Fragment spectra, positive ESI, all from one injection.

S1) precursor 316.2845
60.0449 100 C2H6NO+
62.8880 5
260.1443 8
298.2733 10 C18H36NO2+
316.2842 34 precursor
Ion formula C18H38NO3+; adduct and structure open. It comes off at 328 s.

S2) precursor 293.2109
57.0704 13 C4H9+
67.0546 13 C5H7+
79.0544 4 C6H7+
81.0702 12 C6H9+
85.0649 11 C5H9O+
91.0543 8 C7H7+
93.0700 11 C7H9+
95.0492 18 C6H7O+
95.0856 13 C7H11+
105.0701 4 C8H9+
107.0856 5 C8H11+
109.1012 12 C8H13+
131.0858 5 C10H11+
133.1015 8 C10H13+
137.0963 100 C9H13O+
151.1117 42 C10H15O+
159.1171 4 C12H15+
163.1118 11 C11H15O+
177.1275 9 C12H17O+
275.1996 22
293.2112 65 precursor
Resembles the [M+H-H2O]+ spectrum of FA 18:3;O (m/z 277.2162); the precursor differs by +O. Ion formula C18H29O3+. The formula is firmer than the structure. It comes off at 342 s.

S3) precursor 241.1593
95.0856 6 C7H11+
107.0858 6 C8H11+
133.1012 66 C10H13+
145.1013 26 C11H13+
147.1173 6 C11H15+
157.1015 9 C12H13+
158.0383 5
159.1173 21 C12H15+
162.8888 5
171.1171 26 C13H15+
183.1174 7 C14H15+
185.0959 5 C13H13O+
185.1328 26 C14H17+
199.1487 9 C15H19+
223.1481 8 C17H19+
241.1589 100 precursor
Ion formula C17H21O+; adduct and structure open. It comes off at 348 s.

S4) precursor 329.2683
53.0516 4
67.0546 29 C5H7+
69.0701 10 C5H9+
81.0701 47 C6H9+
93.0701 13 C7H9+
95.0855 56 C7H11+
107.0856 8 C8H11+
109.1011 35 C8H13+
121.1013 32 C9H13+
123.1168 10 C9H15+
133.1008 11 C10H13+
135.1172 9 C10H15+
147.1168 7 C11H15+
161.1323 7 C12H17+
227.7493 6
238.1614 5
261.2219 33 C18H29O+
279.2311 100 C18H31O2+
Ion formula C19H37O4+; adduct and structure open. It comes off at 374 s.

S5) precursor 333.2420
123.0441 100 C7H7O2+
163.0756 5 C10H11O2+
333.2431 25 precursor
Ion formula C21H33O3+; adduct and structure open. It comes off at 378 s.

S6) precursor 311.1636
81.0701 20 C6H9+
95.0856 29 C7H11+
109.1016 10 C8H13+
119.0855 8 C9H11+
121.1013 11 C9H13+
123.1170 6 C9H15+
147.1168 8 C11H15+
159.1167 6 C12H15+
161.1325 12 C12H17+
187.1487 6 C14H19+
195.1167 11 C15H15+
222.1038 15 C16H14O+•
223.1119 51 C16H15O+
225.1275 9 C16H17O+
229.1953 7
265.1588 100 C19H21O+
266.1613 7
267.1747 17 C19H23O+
283.1690 87 C19H23O2+
311.1645 25 precursor
Ion formula C20H23O3+; adduct and structure open. It comes off at 382 s.

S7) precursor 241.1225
91.0543 16 C7H7+
105.0700 6 C8H9+
111.0443 13 C6H7O2+
113.0597 3 C6H9O2+
115.0546 2 C9H7+
117.0700 47 C9H9+
129.0701 11 C10H9+
135.0813 2 C9H11O+
137.0602 5 C8H9O2+
141.0704 5 C11H9+
143.0861 8 C11H11+
166.0786 3
173.1331 2
179.0861 2 C14H11+
181.1012 8 C14H13+
194.0726 3
209.0964 7 C15H13O+
210.1044 3
226.0993 13 C15H14O2+•
241.1227 100 precursor
Ion formula C16H17O2+; adduct and structure open. It comes off at 392 s.

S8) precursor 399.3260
55.0549 6 C4H7+
57.0705 14
67.0547 8 C5H7+
81.0700 33 C6H9+
83.0856 16 C6H11+
85.0286 15
93.0698 14 C7H9+
95.0858 42 C7H11+
97.1014 17 C7H13+
105.0699 9 C8H9+
107.0855 25 C8H11+
109.1015 26 C8H13+
119.0854 6 C9H11+
121.1012 26 C9H13+
123.1170 5 C9H15+
133.1015 21 C10H13+
135.1169 36 C10H15+
145.1010 6 C11H13+
147.1166 26 C11H15+
149.1330 28 C11H17+
159.1170 7 C12H15+
161.1326 34 C12H17+
163.1483 18 C12H19+
173.1323 6 C13H17+
175.1484 26 C13H19+
189.1638 22 C14H21+
201.1640 15 C15H21+
203.1795 7 C15H23+
215.1797 29 C16H23+
237.1845 8 C15H25O2+
243.2113 7 C18H27+
257.2273 24 C19H29+
263.2008 7 C17H27O2+
289.2169 9 C19H29O2+
317.2495 9
399.3268 100 precursor
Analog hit: ChenoDeoxyCholic acid | CC(CCC(=O)O)C1CCC2C3C(O)CC4CC(O)CCC4(C)C3CCC12C | [M+H-2H2O]+ | delta +42.0470 | +C3H6. Ion formula C27H43O2+. Treat the relationship as a lead only. It comes off at 400 s.

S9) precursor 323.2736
67.0545 2 C5H7+
81.0702 12 C6H9+
91.0544 2 C7H7+
93.0701 6 C7H9+
95.0855 12 C7H11+
105.0701 6 C8H9+
107.0856 8 C8H11+
109.1015 9 C8H13+
119.0855 3 C9H11+
121.1015 6 C9H13+
123.1169 3 C9H15+
131.0854 2 C10H11+
133.1015 6 C10H13+
135.1171 8 C10H15+
143.0858 2 C11H11+
145.1012 3 C11H13+
147.1167 6 C11H15+
149.1332 3 C11H17+
157.1012 2 C12H13+
159.1171 7 C12H15+
161.1331 7 C12H17+
163.1480 2 C12H19+
173.1327 5 C13H17+
175.1484 3 C13H19+
185.1333 3 C14H17+
187.1484 10 C14H19+
189.1651 2
199.1488 3 C15H19+
201.1628 5
213.1634 12 C16H21+
215.1798 6 C16H23+
227.1792 10 C17H23+
229.1959 2 C17H25+
241.1966 3
253.1954 2 C19H25+
323.2739 100 precursor
Ion formula C24H35+; adduct and structure open. It comes off at 403 s.

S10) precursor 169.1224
55.0548 10 C4H7+
57.0704 14 C4H9+
67.0547 15 C5H7+
68.9976 14 C3HO2+
69.0702 3 C5H9+
71.0132 59 C3H3O2+
71.0495 8 C4H7O+
81.0336 3 C5H5O+
81.0702 20 C6H9+
83.0857 3 C6H11+
95.0494 3 C6H7O+
97.1012 2 C7H13+
99.0441 19 C5H7O2+
109.1012 6 C8H13+
113.0600 34 C6H9O2+
127.0754 10 C7H11O2+
128.9512 14
146.9615 12
169.1227 100 precursor
Ion C10H17O2+, likely [M+H]+ of C10H16O2; structure open. It comes off at 409 s.

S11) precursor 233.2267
51.0534 5
56.9847 5
65.9496 6
66.9392 5
67.0546 27 C5H7+
72.9786 7
79.0545 13 C6H7+
81.0700 16 C6H9+
83.0858 7 C6H11+
93.0700 43 C7H9+
95.0855 42 C7H11+
107.0856 27 C8H11+
109.1015 16 C8H13+
121.1012 100 C9H13+
135.1169 76 C10H15+
137.1334 9 C10H17+
149.1331 16 C11H17+
151.1485 7 C11H19+
233.2269 93 precursor
Ion formula C17H29+; adduct and structure open. It comes off at 413 s.

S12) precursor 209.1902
55.0547 26
56.9653 3
57.0704 13
67.0547 18
69.0703 66
71.0495 5
79.0545 8 C6H7+
81.0702 32 C6H9+
83.0494 12 C5H7O+
83.0857 31 C6H11+
85.0649 9 C5H9O+
93.0700 21 C7H9+
95.0857 48 C7H11+
97.0647 15 C6H9O+
97.1015 34 C7H13+
99.0806 5 C6H11O+
107.0857 28 C8H11+
109.1013 38 C8H13+
111.0807 10 C7H11O+
111.1170 13 C8H15+
121.1013 36 C9H13+
123.1168 15 C9H15+
125.0961 9 C8H13O+
135.1168 45 C10H15+
139.1116 8 C9H15O+
149.1330 16 C11H17+
153.1277 8 C10H17O+
163.1493 3 C12H19+
167.1434 3
191.1796 71 C14H23+
209.1903 100 precursor
[M+H-H2O]+ of FA 14:1, C14H26O2; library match, given at the level the spectrum supports. It comes off at 418 s.

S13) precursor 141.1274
55.0548 4 C4H7+
57.0704 100 C4H9+
67.0547 10 C5H7+
71.0859 50 C5H11+
81.0701 25 C6H9+
95.0857 6 C7H11+
118.9674 9
Ion formula C9H17O+; adduct and structure open. It comes off at 430 s.

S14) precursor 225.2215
57.0704 31 C4H9+
65.9005 6
67.0546 11 C5H7+
69.0702 8 C5H9+
73.0652 6 C4H9O+
81.0701 12 C6H9+
85.1013 100 C6H13+
95.0857 34 C7H11+
97.1016 13 C7H13+
109.1013 34 C8H13+
109.1495 6
113.0961 90 C7H13O+
123.1168 7 C9H15+
159.8560 6
169.1602 7
184.9377 6
209.1210 7
225.2208 8 precursor
Ion formula C15H29O+; adduct and structure open. It comes off at 449 s.

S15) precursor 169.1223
55.0548 6 C4H7+
57.0342 3 C3H5O+
57.0704 13 C4H9+
67.0547 15 C5H7+
68.9975 15 C3HO2+
69.0704 3 C5H9+
71.0131 54 C3H3O2+
81.0335 4 C5H5O+
81.0702 21 C6H9+
83.0858 4 C6H11+
88.9683 3
99.0441 15 C5H7O2+
112.9999 6
113.0596 30 C6H9O2+
119.8797 3
127.0753 7 C7H11O2+
128.9509 33
141.0006 3
146.9617 26
169.1225 100 precursor
Ion C10H17O2+, likely [M+H]+ of C10H16O2; structure open. It comes off at 470 s.
Candidates for C10H16O2 [M+H]+, with the chance of each: dec-1-ene-1,3-dione, CCCCCCCC(=O)C=C=O (0.15) | 4-heptyloxet-2-one, CCCCCCCC1=CC(=O)O1 (0.04) | 3-octylideneoxiran-2-one, CCCCCCCC=C1OC1=O (0.03) | not listed (0.78)

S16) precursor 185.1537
55.0547 16 C4H7+
57.0340 6 C3H5O+
57.0704 10 C4H9+
69.0703 100 C5H9+
71.0494 6 C4H7O+
77.9273 4
81.0701 16 C6H9+
83.0856 28 C6H11+
93.0699 36 C7H9+
95.0856 23 C7H11+
97.0650 33 C6H9O+
107.0855 34 C8H11+
109.1013 25 C8H13+
111.0807 17 C7H11O+
111.1170 18 C8H15+
115.0755 4 C6H11O2+
120.9647 8
135.1170 82 C10H15+
153.1276 65 C10H17O+
Level 3: related to the [M+H-H2O]+ ion of 10-Hydroxydecanoic acid, O=C(O)CCCCCCCCCO, with +CH2 (+14.0157 Da). Ion formula C11H21O2+. Most simply one more CH2 (methylated form or homolog), position undetermined. It comes off at 478 s.

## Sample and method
Sample origin: Mus musculus
Instrument: Q Exactive
Strain: C57BL/6N
Material: feces
Social defeat: SHC
Treatment: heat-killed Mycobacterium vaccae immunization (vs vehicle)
Time: day 62
Setting: chronic disruption of rhythms
Method: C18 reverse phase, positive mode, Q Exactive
Latitude and longitude as deposited: 40.10 N, 107.25 W
Project: ONR Primary - Stool
